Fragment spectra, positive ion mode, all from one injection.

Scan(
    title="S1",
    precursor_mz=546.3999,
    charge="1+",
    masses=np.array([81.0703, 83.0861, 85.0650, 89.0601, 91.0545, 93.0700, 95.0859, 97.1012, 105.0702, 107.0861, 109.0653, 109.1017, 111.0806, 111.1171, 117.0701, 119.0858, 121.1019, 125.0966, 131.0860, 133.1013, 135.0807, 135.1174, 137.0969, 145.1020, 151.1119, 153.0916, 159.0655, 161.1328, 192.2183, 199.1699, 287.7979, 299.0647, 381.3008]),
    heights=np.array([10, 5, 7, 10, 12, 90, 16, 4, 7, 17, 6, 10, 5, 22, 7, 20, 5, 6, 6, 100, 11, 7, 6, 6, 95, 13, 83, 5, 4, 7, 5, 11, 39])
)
C29H56NO8+; most likely C29H52O8 as [M+NH4]+. No structure assigned. Elutes at 686 s.
Annotated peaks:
81.0703 C6H9+
83.0861 C6H11+
85.0650 C5H9O+
91.0545 C7H7+
93.0700 C7H9+
95.0859 C7H11+
97.1012 C7H13+
105.0702 C8H9+
107.0861 C8H11+
109.0653 C7H9O+
109.1017 C8H13+
111.0806 C7H11O+
111.1171 C8H15+
117.0701 C9H9+
119.0858 C9H11+
121.1019 C9H13+
125.0966 C8H13O+
131.0860 C10H11+
135.0807 C9H11O+
135.1174 C10H15+
137.0969 C9H13O+
145.1020 C11H13+
151.1119 C10H15O+
153.0916 C9H13O2+
159.0655 C7H11O4+
161.1328 C12H17+
199.1699 C12H23O2+
381.3008 C23H41O4+

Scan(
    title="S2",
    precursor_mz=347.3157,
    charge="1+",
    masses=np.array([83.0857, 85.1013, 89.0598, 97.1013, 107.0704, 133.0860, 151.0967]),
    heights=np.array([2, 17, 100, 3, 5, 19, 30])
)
Composition C20H43O4+; not identified further. Class: Organooxygen compounds. Elutes at 687 s.
Annotated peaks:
85.1013 C6H13+
107.0704 C4H11O3+
151.0967 C6H15O4+

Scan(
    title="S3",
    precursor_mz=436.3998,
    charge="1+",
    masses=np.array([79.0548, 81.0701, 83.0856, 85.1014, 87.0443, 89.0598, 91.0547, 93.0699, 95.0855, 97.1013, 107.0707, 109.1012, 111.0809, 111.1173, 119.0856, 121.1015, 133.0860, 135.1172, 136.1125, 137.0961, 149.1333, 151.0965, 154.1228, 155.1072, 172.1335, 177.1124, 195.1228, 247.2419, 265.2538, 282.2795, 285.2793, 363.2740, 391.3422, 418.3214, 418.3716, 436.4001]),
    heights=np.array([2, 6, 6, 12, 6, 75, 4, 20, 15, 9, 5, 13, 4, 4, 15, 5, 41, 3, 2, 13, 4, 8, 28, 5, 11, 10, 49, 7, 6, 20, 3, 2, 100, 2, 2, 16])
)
Composition C24H54NO5+; not identified further. Elutes at 688 s.
Annotated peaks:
81.0701 C6H9+
83.0856 C6H11+
85.1014 C6H13+
87.0443 C4H7O2+
93.0699 C7H9+
95.0855 C7H11+
97.1013 C7H13+
107.0707 C4H11O3+
109.1012 C8H13+
111.1173 C8H15+
119.0856 C9H11+
121.1015 C9H13+
137.0961 C9H13O+
151.0965 C6H15O4+
154.1228 C9H16NO+
155.1072 C9H15O2+
172.1335 C9H18NO2+
195.1228 C8H19O5+
391.3422 C22H47O5+ loss of C2H7N
436.4001 precursor

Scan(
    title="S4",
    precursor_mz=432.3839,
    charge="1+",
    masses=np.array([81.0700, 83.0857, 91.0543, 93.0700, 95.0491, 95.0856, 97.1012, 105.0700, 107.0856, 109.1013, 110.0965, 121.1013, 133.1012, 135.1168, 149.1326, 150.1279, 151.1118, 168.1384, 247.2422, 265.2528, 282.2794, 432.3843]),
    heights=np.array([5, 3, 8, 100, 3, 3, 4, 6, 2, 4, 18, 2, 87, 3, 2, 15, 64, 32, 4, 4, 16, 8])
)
C28H50NO2+; most likely C28H49NO2 as [M+H]+. No structure assigned. Elutes at 688 s.
Annotated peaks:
81.0700 C6H9+
91.0543 C7H7+
93.0700 C7H9+
105.0700 C8H9+
110.0965 C7H12N+
150.1279 C10H16N+
151.1118 C10H15O+
168.1384 C10H18NO+
247.2422 C18H31+
265.2528 C18H33O+
282.2794 C18H36NO+
432.3843 precursor

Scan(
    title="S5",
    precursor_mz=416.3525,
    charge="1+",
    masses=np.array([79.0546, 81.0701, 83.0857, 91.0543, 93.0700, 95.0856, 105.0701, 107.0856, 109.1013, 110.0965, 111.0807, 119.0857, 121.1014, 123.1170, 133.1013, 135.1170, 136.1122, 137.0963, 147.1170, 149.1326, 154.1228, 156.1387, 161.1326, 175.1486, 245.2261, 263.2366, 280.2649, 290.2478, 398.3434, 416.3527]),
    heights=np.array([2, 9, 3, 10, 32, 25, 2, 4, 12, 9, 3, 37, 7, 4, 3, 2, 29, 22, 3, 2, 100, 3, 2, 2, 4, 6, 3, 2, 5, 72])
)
Composition C27H46NO2+; not identified further. Elutes at 689 s.
Annotated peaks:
81.0701 C6H9+
91.0543 C7H7+
93.0700 C7H9+
95.0856 C7H11+
107.0856 C8H11+
109.1013 C8H13+
110.0965 C7H12N+
119.0857 C9H11+
121.1014 C9H13+
136.1122 C9H14N+
137.0963 C9H13O+
154.1228 C9H16NO+
245.2261 C18H29+
263.2366 C18H31O+
398.3434 C27H44NO+ loss of H2O
416.3527 precursor

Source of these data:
Source given for the study: environmental samples
MS platform: Q Exactive
Preparation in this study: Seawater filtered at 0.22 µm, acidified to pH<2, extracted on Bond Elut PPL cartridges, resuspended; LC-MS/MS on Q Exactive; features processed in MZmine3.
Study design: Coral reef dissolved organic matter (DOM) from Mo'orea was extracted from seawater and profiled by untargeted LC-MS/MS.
Material: seawater DOM (PPL extract)
Method: Q Exactive LC-MS/MS, PPL extract
Setting: coral reef, Mo'orea
Title: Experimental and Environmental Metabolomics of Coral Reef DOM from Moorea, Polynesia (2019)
